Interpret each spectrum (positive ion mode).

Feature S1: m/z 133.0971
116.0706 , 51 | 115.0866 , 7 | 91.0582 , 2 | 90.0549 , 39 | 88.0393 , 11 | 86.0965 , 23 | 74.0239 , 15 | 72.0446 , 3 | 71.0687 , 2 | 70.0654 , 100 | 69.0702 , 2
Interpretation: Ion formula C5H13N2O2+; adduct and structure open. Likely class: Carboxylic acids and derivatives. RT = 0.3 min.
Assigned peaks: 116.0706: C5H10NO2+ loss of NH3 | 115.0866: C5H11N2O+ loss of H2O | 90.0549: C3H8NO2+ loss of C2H5N | 88.0393: C3H6NO2+ loss of C2H7N | 74.0239: C2H4NO2+ loss of C3H9N | 70.0654: C4H8N+ loss of CH5NO2

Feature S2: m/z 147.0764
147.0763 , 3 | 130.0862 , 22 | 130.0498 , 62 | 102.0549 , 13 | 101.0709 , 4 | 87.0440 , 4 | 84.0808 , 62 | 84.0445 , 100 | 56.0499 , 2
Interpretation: Glutamine, C5H10N2O3, [M+H]+, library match (level 2). SMILES N=C(O)CCC(N)C(=O)O. Belongs to Carboxylic acids and derivatives. RT = 0.3 min.
Assigned peaks: 147.0763: C5H11N2O3+ precursor | 130.0498: C5H8NO3+ loss of NH3 | 102.0549: C4H8NO2+ loss of CH3NO | 101.0709: C4H9N2O+ loss of CH2O2 | 84.0445: C4H6NO+ loss of CH5NO2 | 56.0499: C3H6N+ loss of C2H5NO3

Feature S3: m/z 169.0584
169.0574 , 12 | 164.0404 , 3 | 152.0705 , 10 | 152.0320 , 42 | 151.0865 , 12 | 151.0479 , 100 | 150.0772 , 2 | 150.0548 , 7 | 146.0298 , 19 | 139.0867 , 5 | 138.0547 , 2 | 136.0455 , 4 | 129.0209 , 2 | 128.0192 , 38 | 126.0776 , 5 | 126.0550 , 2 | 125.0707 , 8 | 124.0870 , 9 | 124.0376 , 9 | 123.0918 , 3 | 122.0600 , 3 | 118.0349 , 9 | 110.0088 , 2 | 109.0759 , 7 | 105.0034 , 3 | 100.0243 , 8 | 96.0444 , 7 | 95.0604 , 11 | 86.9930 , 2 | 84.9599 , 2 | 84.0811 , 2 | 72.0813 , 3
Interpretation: Likely formula C5H10N2O3 ([M+Na]+, ion C5H10N2NaO3+). RT = 0.3 min.
Structure candidates for C5H10N2O3 [M+Na]+, most likely first: Glutamine, NC(=O)CCC(N)C(=O)O, p=41% | Isoglutamine, NC(=O)C(N)CCC(=O)O, p=4% | none of these, p=55%
Assigned peaks: 169.0574: C5H10N2NaO3+ precursor | 152.0320: C5H7NNaO3+ loss of NH3 | 151.0479: C5H8N2NaO2+ loss of H2O | 124.0376: C4H7NNaO2+ loss of CH3NO | 96.0444: C5H6NO+ loss of H4NNaO2 | 95.0604: C5H7N2+ loss of H3NaO3

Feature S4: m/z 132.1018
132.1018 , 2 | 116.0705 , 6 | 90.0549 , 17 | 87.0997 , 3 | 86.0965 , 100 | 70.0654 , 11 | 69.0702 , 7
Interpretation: Ion formula C6H14NO2+; adduct and structure open. Likely class: Carboxylic acids and derivatives. RT = 0.3 min.
Assigned peaks: 132.1018: C6H14NO2+ precursor | 116.0705: C5H10NO2+ loss of CH4 | 90.0549: C3H8NO2+ loss of C3H6 | 86.0965: C5H12N+ loss of CH2O2 | 70.0654: C4H8N+ loss of C2H6O2 | 69.0702: C5H9+ loss of CH5NO2

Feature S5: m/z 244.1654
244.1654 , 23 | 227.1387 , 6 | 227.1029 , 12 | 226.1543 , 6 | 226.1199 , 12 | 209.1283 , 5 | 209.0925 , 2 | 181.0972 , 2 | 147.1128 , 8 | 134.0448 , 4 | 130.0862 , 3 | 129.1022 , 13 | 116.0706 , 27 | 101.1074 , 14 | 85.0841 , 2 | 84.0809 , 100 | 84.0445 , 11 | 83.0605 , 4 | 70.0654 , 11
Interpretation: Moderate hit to Lysylproline, NCCCCC(N)C(=O)N1CCCC1C(=O)O; C11H21N3O3 as [M+H]+. The formula is firmer than the structure. RT = 0.3 min.
Assigned peaks: 244.1654: C11H22N3O3+ precursor | 227.1387: C11H19N2O3+ loss of NH3 | 226.1543: C11H20N3O2+ loss of H2O | 209.1283: C11H17N2O2+ loss of H2O + NH3 | 147.1128: C6H15N2O2+ loss of C5H7NO | 130.0862: C6H12NO2+ loss of C5H10N2O | 129.1022: C6H13N2O+ loss of C5H9NO2 | 116.0706: C5H10NO2+ loss of C6H12N2O | 101.1074: C5H13N2+ loss of C6H9NO3 | 84.0809: C5H10N+ loss of C6H12N2O3 | 84.0445: C4H6NO+ loss of C7H16N2O2 | 70.0654: C4H8N+ loss of C7H14N2O3

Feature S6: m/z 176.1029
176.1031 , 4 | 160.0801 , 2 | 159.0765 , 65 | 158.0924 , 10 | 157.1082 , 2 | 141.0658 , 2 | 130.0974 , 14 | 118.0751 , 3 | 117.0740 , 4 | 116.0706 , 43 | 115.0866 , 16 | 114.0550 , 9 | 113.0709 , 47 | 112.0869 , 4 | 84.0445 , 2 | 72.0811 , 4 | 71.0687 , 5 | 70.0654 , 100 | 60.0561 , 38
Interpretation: Level 2: Citrulline | C6H13N3O3 | [M+H]+ | NC(=O)NCCCC(N)C(=O)O. Class: Organic acids and derivatives > Carboxylic acids and derivatives. RT = 0.3 min.
Assigned peaks: 176.1031: C6H14N3O3+ precursor | 159.0765: C6H11N2O3+ loss of NH3 | 141.0658: C6H9N2O2+ loss of H2O + NH3 | 130.0974: C5H12N3O+ loss of CH2O2 | 116.0706: C5H10NO2+ loss of CH4N2O | 115.0866: C5H11N2O+ loss of CH3NO2 | 114.0550: C5H8NO2+ loss of CH6N2O | 113.0709: C5H9N2O+ loss of CH5NO2 | 70.0654: C4H8N+ loss of C2H6N2O3

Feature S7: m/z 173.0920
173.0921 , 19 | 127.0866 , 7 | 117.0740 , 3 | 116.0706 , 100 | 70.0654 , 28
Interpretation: [M+H]+ of C7H12N2O3: Glycyl-L-proline, NCC(=O)N1CCCC1C(=O)O, or an isomer much like it. RT = 0.3 min.
Structure candidates for C7H12N2O3 [M+H]+, most likely first: Glycyl-L-proline, NCC(=O)N1CCCC1C(=O)O, p=90% | none of these, p=10%
Assigned peaks: 173.0921: C7H13N2O3+ precursor | 127.0866: C6H11N2O+ loss of CH2O2 | 116.0706: C5H10NO2+ loss of C2H3NO | 70.0654: C4H8N+ loss of C3H5NO3

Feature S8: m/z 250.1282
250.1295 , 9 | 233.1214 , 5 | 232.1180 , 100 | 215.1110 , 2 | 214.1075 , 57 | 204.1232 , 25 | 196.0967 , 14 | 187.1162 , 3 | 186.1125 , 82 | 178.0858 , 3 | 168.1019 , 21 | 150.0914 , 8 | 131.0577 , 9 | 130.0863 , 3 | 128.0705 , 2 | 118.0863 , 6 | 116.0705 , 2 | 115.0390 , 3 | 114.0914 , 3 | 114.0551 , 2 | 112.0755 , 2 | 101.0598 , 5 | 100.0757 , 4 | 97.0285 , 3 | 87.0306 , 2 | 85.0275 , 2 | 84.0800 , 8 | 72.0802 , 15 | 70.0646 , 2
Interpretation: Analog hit: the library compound | CC(C)CC(NC(C=O)C(O)C(O)C(O)CO)C(=O)O | [M+H]+ | delta -44.0262 | -C2H4O. Likely C10H19NO6, observed as [M+H]+. Treat the relationship as a lead only. RT = 0.3 min.
Assigned peaks: 250.1295: C10H20NO6+ precursor | 232.1180: C10H18NO5+ loss of H2O | 214.1075: C10H16NO4+ loss of 2 H2O | 204.1232: C9H18NO4+ loss of CH2O2 | 196.0967: C10H14NO3+ loss of 3 H2O | 186.1125: C9H16NO3+ loss of CH2O2 + H2O | 168.1019: C9H14NO2+ loss of CH6O4 | 150.0914: C9H12NO+ loss of CH8O5 | 130.0863: C6H12NO2+ loss of C4H8O4 | 114.0914: C6H12NO+ loss of C4H8O5 | 114.0551: C5H8NO2+ loss of C5H12O4 | 97.0285: C5H5O2+ loss of C5H15NO4 | 85.0275: C4H5O2+ loss of C6H15NO4 | 84.0800: C5H10N+ loss of C5H10O6

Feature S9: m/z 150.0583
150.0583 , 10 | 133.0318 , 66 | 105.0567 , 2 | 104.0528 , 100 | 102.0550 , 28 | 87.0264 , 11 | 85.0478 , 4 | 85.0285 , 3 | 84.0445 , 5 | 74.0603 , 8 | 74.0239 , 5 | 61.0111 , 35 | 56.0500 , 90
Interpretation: [M+H]+, C5H11NO2S, CSCCC(N)C(=O)O, Methionine [level 2]. Class: Organic acids and derivatives > Carboxylic acids and derivatives. RT = 0.3 min.
Assigned peaks: 150.0583: C5H12NO2S+ precursor | 133.0318: C5H9O2S+ loss of NH3 | 104.0528: C4H10NS+ loss of CH2O2 | 102.0550: C4H8NO2+ loss of CH4S | 87.0264: C4H7S+ loss of CH5NO2 | 85.0285: C4H5O2+ loss of CH7NS | 84.0445: C4H6NO+ loss of CH6OS | 74.0603: C3H8NO+ loss of C2H4OS | 74.0239: C2H4NO2+ loss of C3H8S | 61.0111: C2H5S+ loss of C3H7NO2 | 56.0500: C3H6N+ loss of C2H6O2S

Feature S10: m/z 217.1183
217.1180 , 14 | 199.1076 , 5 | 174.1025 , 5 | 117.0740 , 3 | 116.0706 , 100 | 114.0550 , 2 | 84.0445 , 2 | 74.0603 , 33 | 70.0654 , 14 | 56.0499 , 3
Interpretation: [M+H]+, C9H16N2O4, CC(O)C(N)C(=O)N1CCCC1C(=O)O, H-thr-pro-oh [level 2]. RT = 0.3 min.
Assigned peaks: 217.1180: C9H17N2O4+ precursor | 199.1076: C9H15N2O3+ loss of H2O | 116.0706: C5H10NO2+ loss of C4H7NO2 | 114.0550: C5H8NO2+ loss of C4H9NO2 | 84.0445: C4H6NO+ loss of C5H11NO3 | 74.0603: C3H8NO+ loss of C6H9NO3 | 70.0654: C4H8N+ pyrrolinium (proline/pyrrolidine immonium) | 56.0499: C3H6N+ loss of C6H11NO4

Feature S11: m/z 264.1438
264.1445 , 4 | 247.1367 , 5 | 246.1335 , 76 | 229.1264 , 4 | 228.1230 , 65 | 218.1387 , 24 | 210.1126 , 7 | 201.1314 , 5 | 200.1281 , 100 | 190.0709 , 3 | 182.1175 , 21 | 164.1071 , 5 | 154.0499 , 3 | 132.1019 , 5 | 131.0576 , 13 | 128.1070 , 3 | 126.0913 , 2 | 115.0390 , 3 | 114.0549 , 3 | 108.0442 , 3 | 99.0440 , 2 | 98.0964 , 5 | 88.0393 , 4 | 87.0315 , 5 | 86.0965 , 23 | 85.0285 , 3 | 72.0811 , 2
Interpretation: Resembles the [M+H]+ spectrum of a known compound (CC(C)CC(NC(C=O)C(O)C(O)C(O)CO)C(=O)O, m/z 294.1547); the precursor differs by -CH2O. Likely C11H21NO6, observed as [M+H]+. Treat the relationship as a lead only. RT = 0.4 min.
Assigned peaks: 264.1445: C11H22NO6+ precursor | 246.1335: C11H20NO5+ loss of H2O | 228.1230: C11H18NO4+ loss of 2 H2O | 218.1387: C10H20NO4+ loss of CH2O2 | 210.1126: C11H16NO3+ loss of 3 H2O | 200.1281: C10H18NO3+ loss of CH2O2 + H2O | 190.0709: C7H12NO5+ loss of C4H10O | 182.1175: C10H16NO2+ loss of CH6O4 | 164.1071: C10H14NO+ loss of CH8O5 | 132.1019: C6H14NO2+ loss of C5H8O4 | 128.1070: C7H14NO+ loss of C4H8O5 | 114.0549: C5H8NO2+ loss of C6H14O4 | 99.0440: C5H7O2+ loss of C6H15NO4 | 98.0964: C6H12N+ loss of C5H10O6 | 88.0393: C3H6NO2+ loss of C8H16O4 | 86.0965: C5H12N+ loss of C6H10O6 | 85.0285: C4H5O2+ loss of C7H17NO4

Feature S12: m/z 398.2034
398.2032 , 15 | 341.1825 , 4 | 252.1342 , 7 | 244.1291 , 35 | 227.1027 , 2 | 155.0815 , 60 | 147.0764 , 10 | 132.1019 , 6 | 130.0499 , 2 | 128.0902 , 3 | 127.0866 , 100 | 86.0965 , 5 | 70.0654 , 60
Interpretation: Likely formula C17H27N5O6 ([M+H]+, ion C17H28N5O6+). RT = 0.4 min.
Structure candidates for C17H27N5O6 [M+H]+, most likely first: NCC(=O)N1CCCC1C(=O)N1CCCC1C(=O)NC(CCC(N)=O)C(=O)O (in silico), p=22% | none of these, p=78%
Assigned peaks: 398.2032: C17H28N5O6+ precursor | 252.1342: C12H18N3O3+ loss of C5H10N2O3 | 244.1291: C10H18N3O4+ loss of C7H10N2O2 | 155.0815: C7H11N2O2+ | 147.0764: C5H11N2O3+ | 132.1019: C6H14NO2+ | 127.0866: C6H11N2O+ | 86.0965: C5H12N+ | 70.0654: C4H8N+

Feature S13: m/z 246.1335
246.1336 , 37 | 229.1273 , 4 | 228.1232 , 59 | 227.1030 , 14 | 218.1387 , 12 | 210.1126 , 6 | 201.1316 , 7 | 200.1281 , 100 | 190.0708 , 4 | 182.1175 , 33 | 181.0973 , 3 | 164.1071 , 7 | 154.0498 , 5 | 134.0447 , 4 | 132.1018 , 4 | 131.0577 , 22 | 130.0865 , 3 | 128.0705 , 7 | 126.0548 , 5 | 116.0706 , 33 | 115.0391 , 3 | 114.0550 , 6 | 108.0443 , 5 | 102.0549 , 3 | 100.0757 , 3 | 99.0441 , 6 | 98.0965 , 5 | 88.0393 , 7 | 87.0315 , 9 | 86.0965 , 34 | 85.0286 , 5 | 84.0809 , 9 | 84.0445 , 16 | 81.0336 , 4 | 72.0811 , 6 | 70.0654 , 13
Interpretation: Ion formula C11H20NO5+; adduct and structure open. May be an in-source fragment of S11. RT = 0.4 min.
Assigned peaks: 246.1336: C11H20NO5+ precursor | 228.1232: C11H18NO4+ loss of H2O | 218.1387: C10H20NO4+ loss of CO | 210.1126: C11H16NO3+ loss of 2 H2O | 200.1281: C10H18NO3+ loss of CH2O2 | 182.1175: C10H16NO2+ loss of CH2O2 + H2O | 164.1071: C10H14NO+ loss of CH6O4 | 134.0447: C4H8NO4+ loss of C7H12O | 128.0705: C6H10NO2+ loss of C5H10O3 | 126.0548: C6H8NO2+ loss of C5H12O3 | 116.0706: C5H10NO2+ loss of C6H10O3 | 114.0550: C5H8NO2+ loss of C6H12O3 | 108.0443: C6H6NO+ loss of C5H14O4 | 99.0441: C5H7O2+ loss of C6H13NO3 | 98.0965: C6H12N+ loss of C5H8O5 | 88.0393: C3H6NO2+ loss of C8H14O3 | 86.0965: C5H12N+ loss of C6H8O5 | 85.0286: C4H5O2+ loss of C7H15NO3 | 84.0809: C5H10N+ loss of C6H10O5 | 84.0445: C4H6NO+ loss of C7H14O4 | 72.0811: C4H10N+ loss of C7H10O5 | 70.0654: C4H8N+ loss of C7H12O5

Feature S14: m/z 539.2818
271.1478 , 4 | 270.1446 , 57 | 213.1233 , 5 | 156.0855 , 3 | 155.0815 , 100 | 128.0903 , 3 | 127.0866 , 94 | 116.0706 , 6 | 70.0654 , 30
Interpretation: Ion formula C24H39N6O8+; adduct and structure open. RT = 0.4 min.
Assigned peaks: 270.1446: C12H20N3O4+ | 213.1233: C10H17N2O3+ | 155.0815: C7H11N2O2+ | 127.0866: C6H11N2O+ | 116.0706: C5H10NO2+ | 70.0654: C4H8N+

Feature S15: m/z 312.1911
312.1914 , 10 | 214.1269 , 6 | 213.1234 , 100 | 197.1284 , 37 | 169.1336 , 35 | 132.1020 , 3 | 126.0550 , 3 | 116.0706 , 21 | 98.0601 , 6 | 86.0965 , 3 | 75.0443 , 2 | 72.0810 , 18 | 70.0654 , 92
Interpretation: Val-pro-pro, C15H25N3O4, [M+H]+, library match (level 2). SMILES CC(C)C(N)C(=O)N1CCCC1C(=O)N1CCCC1C(=O)O. (Polypeptides). RT = 0.4 min.
Assigned peaks: 312.1914: C15H26N3O4+ precursor | 213.1234: C10H17N2O3+ loss of C5H9NO | 197.1284: C10H17N2O2+ loss of C5H9NO2 | 169.1336: C9H17N2O+ loss of C6H9NO3 | 116.0706: C5H10NO2+ loss of C10H16N2O2 | 72.0810: C4H10N+ valine immonium | 70.0654: C4H8N+ pyrrolinium (proline/pyrrolidine immonium)

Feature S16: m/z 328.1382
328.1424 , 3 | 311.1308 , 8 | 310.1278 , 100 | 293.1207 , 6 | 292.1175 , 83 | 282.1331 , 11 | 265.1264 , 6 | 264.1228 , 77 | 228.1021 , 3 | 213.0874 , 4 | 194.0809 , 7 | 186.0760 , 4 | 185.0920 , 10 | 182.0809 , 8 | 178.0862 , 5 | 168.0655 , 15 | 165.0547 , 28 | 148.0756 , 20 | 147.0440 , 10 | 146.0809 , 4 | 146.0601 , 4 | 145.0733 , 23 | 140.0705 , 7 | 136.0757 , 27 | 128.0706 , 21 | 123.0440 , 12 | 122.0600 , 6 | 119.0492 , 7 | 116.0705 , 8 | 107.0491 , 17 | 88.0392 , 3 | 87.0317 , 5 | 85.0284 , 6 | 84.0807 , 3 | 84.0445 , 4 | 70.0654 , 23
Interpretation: Likely formula C15H21NO7 ([M+H]+, ion C15H22NO7+). RT = 0.4 min.
Assigned peaks: 328.1424: C15H22NO7+ precursor | 310.1278: C15H20NO6+ loss of H2O | 292.1175: C15H18NO5+ loss of 2 H2O | 282.1331: C14H20NO5+ loss of CH2O2 | 264.1228: C14H18NO4+ loss of CH2O2 + H2O | 194.0809: C10H12NO3+ loss of C5H10O4 | 186.0760: C8H12NO4+ loss of C7H10O3 | 182.0809: C9H12NO3+ loss of C6H10O4 | 178.0862: C10H12NO2+ loss of C5H10O5 | 168.0655: C8H10NO3+ loss of C7H12O4 | 165.0547: C9H9O3+ loss of C6H13NO4 | 148.0756: C9H10NO+ loss of C6H12O6 | 147.0440: C9H7O2+ loss of C6H15NO5 | 146.0809: C6H12NO3+ loss of C9H10O4 | 146.0601: C9H8NO+ loss of C6H14O6 | 140.0705: C7H10NO2+ loss of C8H12O5 | 136.0757: C8H10NO+ loss of C7H12O6 | 128.0706: C6H10NO2+ | 123.0440: C7H7O2+ | 122.0600: C7H8NO+ | 119.0492: C8H7O+ | 116.0705: C5H10NO2+ | 107.0491: C7H7O+ | 85.0284: C4H5O2+ | 84.0445: C4H6NO+ | 70.0654: C4H8N+

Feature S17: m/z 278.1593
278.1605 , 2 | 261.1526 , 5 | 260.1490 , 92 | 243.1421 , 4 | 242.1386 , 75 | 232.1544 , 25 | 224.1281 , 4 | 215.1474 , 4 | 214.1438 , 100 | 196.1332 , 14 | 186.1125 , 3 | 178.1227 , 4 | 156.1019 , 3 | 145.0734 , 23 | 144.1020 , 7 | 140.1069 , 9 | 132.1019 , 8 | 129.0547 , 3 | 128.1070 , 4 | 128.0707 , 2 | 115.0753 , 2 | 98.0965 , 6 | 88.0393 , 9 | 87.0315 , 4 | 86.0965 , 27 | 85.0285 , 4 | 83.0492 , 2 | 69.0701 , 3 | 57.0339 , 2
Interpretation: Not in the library, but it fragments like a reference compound (CC(C)CC(NC(C=O)C(O)C(O)C(O)CO)C(=O)O) offset by -15.9949 = -O. Likely C12H23NO6, observed as [M+H]+. Probably one oxygen fewer (a deoxy form); the site is not known. Treat the relationship as a lead only. RT = 0.4 min.
Assigned peaks: 278.1605: C12H24NO6+ precursor | 260.1490: C12H22NO5+ loss of H2O | 242.1386: C12H20NO4+ loss of 2 H2O | 232.1544: C11H22NO4+ loss of CH2O2 | 224.1281: C12H18NO3+ loss of 3 H2O | 214.1438: C11H20NO3+ loss of CH2O2 + H2O | 196.1332: C11H18NO2+ loss of CH6O4 | 186.1125: C9H16NO3+ loss of C3H8O3 | 178.1227: C11H16NO+ loss of CH8O5 | 140.1069: C8H14NO+ loss of C4H10O5 | 132.1019: C6H14NO2+ loss of C6H10O4 | 128.1070: C7H14NO+ loss of C5H10O5 | 128.0707: C6H10NO2+ loss of C6H14O4 | 86.0965: C5H12N+ loss of C7H12O6 | 85.0285: C4H5O2+ loss of C8H19NO4 | 83.0492: C5H7O+ loss of C7H17NO5

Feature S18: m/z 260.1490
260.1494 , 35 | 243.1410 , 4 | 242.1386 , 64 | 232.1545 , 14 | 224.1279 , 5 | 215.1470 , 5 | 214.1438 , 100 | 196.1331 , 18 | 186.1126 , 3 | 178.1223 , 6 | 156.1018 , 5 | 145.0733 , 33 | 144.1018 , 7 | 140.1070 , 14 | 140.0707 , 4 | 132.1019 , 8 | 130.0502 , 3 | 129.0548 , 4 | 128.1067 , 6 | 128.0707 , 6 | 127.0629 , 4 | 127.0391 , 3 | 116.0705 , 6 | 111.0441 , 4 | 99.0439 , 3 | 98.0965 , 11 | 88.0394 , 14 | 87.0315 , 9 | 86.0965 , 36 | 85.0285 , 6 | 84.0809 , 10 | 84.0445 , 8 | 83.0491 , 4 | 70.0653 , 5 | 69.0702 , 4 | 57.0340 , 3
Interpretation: Ion formula C12H22NO5+; adduct and structure open. Likely class: Carboxylic acids and derivatives. May be an in-source fragment of S17. RT = 0.4 min.
Assigned peaks: 260.1494: C12H22NO5+ precursor | 242.1386: C12H20NO4+ loss of H2O | 232.1545: C11H22NO4+ loss of CO | 224.1279: C12H18NO3+ loss of 2 H2O | 214.1438: C11H20NO3+ loss of CH2O2 | 196.1331: C11H18NO2+ loss of CH2O2 + H2O | 178.1223: C11H16NO+ loss of CH6O4 | 156.1018: C8H14NO2+ loss of C4H8O3 | 144.1018: C7H14NO2+ loss of C5H8O3 | 140.1070: C8H14NO+ loss of C4H8O4 | 132.1019: C6H14NO2+ loss of C6H8O3 | 129.0548: C6H9O3+ loss of C6H13NO2 | 128.1067: C7H14NO+ loss of C5H8O4 | 128.0707: C6H10NO2+ loss of C6H12O3 | 116.0705: C5H10NO2+ loss of C7H12O3 | 98.0965: C6H12N+ loss of C6H10O5 | 88.0394: C3H6NO2+ loss of C9H16O3 | 86.0965: C5H12N+ loss of C7H10O5 | 85.0285: C4H5O2+ loss of C8H17NO3 | 84.0809: C5H10N+ loss of C7H12O5 | 84.0445: C4H6NO+ loss of C8H16O4 | 70.0653: C4H8N+ loss of C8H14O5

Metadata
Source: Homo sapiens
MS platform: Q Exactive
Preparation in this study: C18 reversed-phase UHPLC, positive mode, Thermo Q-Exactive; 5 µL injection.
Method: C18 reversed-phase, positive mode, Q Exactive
Time: 12:00
Dataset: SEED - - part 1 Jan 2018
